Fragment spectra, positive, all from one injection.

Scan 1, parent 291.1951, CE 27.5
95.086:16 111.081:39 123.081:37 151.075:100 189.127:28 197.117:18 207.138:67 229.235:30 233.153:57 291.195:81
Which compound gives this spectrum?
The ion is C18H27O3+. Confidence 0.99.
Annotated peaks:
291.195 = precursor
233.153 = C15H21O2+
207.138 = C13H19O2+
197.117 = C11H17O3+
189.127 = C13H17O+
151.075 = C9H11O2+
123.081 = C8H11O+
111.081 = C7H11O+
95.086 = C7H11+

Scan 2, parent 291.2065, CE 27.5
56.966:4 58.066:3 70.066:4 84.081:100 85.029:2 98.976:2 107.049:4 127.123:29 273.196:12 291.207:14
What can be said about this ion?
C17H27N2O2+; most likely C17H26N2O2 as [M+H]+. No structure assigned. Confidence 0.93.
Annotated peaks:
291.207 = precursor
273.196 = C17H25N2O+
127.123 = C7H15N2+
107.049 = C7H7O+
84.081 = C5H10N+

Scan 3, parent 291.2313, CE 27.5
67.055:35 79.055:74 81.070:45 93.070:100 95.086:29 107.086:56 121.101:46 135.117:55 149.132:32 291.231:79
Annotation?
The ion is C19H31O2+. Confidence 1.00.
Annotated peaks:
291.231 = precursor
149.132 = C11H17+
135.117 = C10H15+
121.101 = C9H13+
107.086 = C8H11+
95.086 = C7H11+
93.070 = C7H9+
81.070 = C6H9+
79.055 = C6H7+
67.055 = C5H7+

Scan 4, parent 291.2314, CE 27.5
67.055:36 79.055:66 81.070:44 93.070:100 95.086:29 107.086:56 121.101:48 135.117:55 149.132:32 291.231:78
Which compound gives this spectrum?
The ion is C19H31O2+. Class: Fatty Acyls. Confidence 1.00.
Annotated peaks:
291.231 = precursor
149.132 = C11H17+
135.117 = C10H15+
121.101 = C9H13+
107.086 = C8H11+
95.086 = C7H11+
93.070 = C7H9+
81.070 = C6H9+
79.055 = C6H7+
67.055 = C5H7+

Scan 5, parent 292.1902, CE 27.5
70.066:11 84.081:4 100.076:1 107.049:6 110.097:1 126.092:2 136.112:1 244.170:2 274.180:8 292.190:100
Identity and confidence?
C17H26NO3+; most likely C17H25NO3 as [M+H]+. No structure assigned. Confidence 0.96.
Annotated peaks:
292.190 = precursor
274.180 = C17H24NO2+
244.170 = C16H22NO+
136.112 = C9H14N+
126.092 = C7H12NO+
110.097 = C7H12N+
107.049 = C7H7O+
100.076 = C5H10NO+
84.081 = C5H10N+
70.066 = C4H8N+

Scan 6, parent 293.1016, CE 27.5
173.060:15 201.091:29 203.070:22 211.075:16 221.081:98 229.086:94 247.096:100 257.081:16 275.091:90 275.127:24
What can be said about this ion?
C15H17O6+; most likely C15H16O6 as [M+H]+. No structure assigned. Confidence 0.84.
Annotated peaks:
275.091 = C15H15O5+
257.081 = C15H13O4+
247.096 = C14H15O4+
229.086 = C14H13O3+
221.081 = C12H13O4+
211.075 = C14H11O2+
203.070 = C12H11O3+
201.091 = C13H13O2+
173.060 = C11H9O2+

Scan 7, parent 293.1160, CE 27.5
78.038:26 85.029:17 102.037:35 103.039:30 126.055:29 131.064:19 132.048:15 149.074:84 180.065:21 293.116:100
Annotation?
The ion is C11H21N2O5S+. Confidence 0.91.
Annotated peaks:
293.116 = precursor
180.065 = C9H10NO3+
149.074 = C5H13N2OS+
132.048 = C5H10NOS+
131.064 = C5H11N2S+
126.055 = C6H8NO2+
103.039 = C4H7O3+
102.037 = C4H8NS+
85.029 = C4H5O2+
78.038 = C2H8NS+

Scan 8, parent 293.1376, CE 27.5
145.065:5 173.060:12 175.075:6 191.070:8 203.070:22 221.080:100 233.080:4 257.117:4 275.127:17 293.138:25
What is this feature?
The ion is C16H21O5+. Confidence 1.00.
Structure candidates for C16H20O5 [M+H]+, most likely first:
Coriandrone B, COc1cc2c(c3c1CC(O)C(C)(C)O3)C(=O)OC(C)C2 15%
C=C(C)C(O)Cc1c(OC)cc2c(c1O)C(=O)OC(C)C2 7%
COc1cc2c(c(O)c1CC1OC1(C)C)C(=O)OC(C)C2 (in silico) 5%
Coriandrone A, COc1cc2c(c3c1CC(C(C)(C)O)O3)C(=O)OC(C)C2 5%
other 68%
Annotated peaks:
293.138 = precursor
275.127 = C16H19O4+
257.117 = C16H17O3+
233.080 = C13H13O4+
221.080 = C12H13O4+
203.070 = C12H11O3+
191.070 = C11H11O3+
175.075 = C11H11O2+
173.060 = C11H9O2+
145.065 = C10H9O+

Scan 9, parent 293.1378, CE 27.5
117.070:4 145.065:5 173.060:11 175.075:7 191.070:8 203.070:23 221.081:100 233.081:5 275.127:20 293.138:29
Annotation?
The ion is C16H21O5+. Class: Benzopyrans. Confidence 1.00.
Structure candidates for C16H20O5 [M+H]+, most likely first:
Coriandrone B, COc1cc2c(c3c1CC(O)C(C)(C)O3)C(=O)OC(C)C2 15%
C=C(C)C(O)Cc1c(OC)cc2c(c1O)C(=O)OC(C)C2 7%
COc1cc2c(c(O)c1CC1OC1(C)C)C(=O)OC(C)C2 (in silico) 5%
Coriandrone A, COc1cc2c(c3c1CC(C(C)(C)O)O3)C(=O)OC(C)C2 5%
other 68%
Annotated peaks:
293.138 = precursor
275.127 = C16H19O4+
233.081 = C13H13O4+
221.081 = C12H13O4+
203.070 = C12H11O3+
191.070 = C11H11O3+
175.075 = C11H11O2+
173.060 = C11H9O2+
145.065 = C10H9O+
117.070 = C9H9+

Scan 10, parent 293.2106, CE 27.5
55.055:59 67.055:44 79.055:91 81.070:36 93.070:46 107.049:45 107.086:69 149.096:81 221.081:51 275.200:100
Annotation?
The ion is C18H29O3+. Confidence 1.00.
Annotated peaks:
275.200 = C18H27O2+
149.096 = C10H13O+
107.086 = C8H11+
107.049 = C7H7O+
93.070 = C7H9+
81.070 = C6H9+
79.055 = C6H7+
67.055 = C5H7+
55.055 = C4H7+

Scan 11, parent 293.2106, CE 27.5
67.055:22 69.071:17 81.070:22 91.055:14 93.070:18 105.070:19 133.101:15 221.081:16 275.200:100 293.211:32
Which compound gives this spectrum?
C18H29O3+; most likely C18H28O3 as [M+H]+. No structure assigned. Confidence 0.82.
Annotated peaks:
293.211 = precursor
275.200 = C18H27O2+
133.101 = C10H13+
105.070 = C8H9+
93.070 = C7H9+
91.055 = C7H7+
81.070 = C6H9+
69.071 = C5H9+
67.055 = C5H7+

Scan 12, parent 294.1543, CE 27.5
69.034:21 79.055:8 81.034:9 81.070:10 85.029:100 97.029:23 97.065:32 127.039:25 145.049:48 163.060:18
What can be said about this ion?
C12H24NO7+; most likely C12H20O7 as [M+NH4]+. No structure assigned. Confidence 0.95.
Structure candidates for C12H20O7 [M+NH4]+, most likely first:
O=C1CCC(OC2OC(CO)C(O)C(O)C2O)CC1 7%
OCC1OC(OC2CC=CCC2O)C(O)C(O)C1O (in silico) 6%
other 87%
Annotated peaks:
163.060 = C6H11O5+
145.049 = C6H9O4+
127.039 = C6H7O3+
97.065 = C6H9O+
97.029 = C5H5O2+
85.029 = C4H5O2+
81.070 = C6H9+
81.034 = C5H5O+
79.055 = C6H7+
69.034 = C4H5O+

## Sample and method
Species named by the depositors: Coriandrum sativum
Mass spectrometer: Q Exactive
Study: Reference metabolome of Coriandrum sativum, several tissues, redundant spectra removed
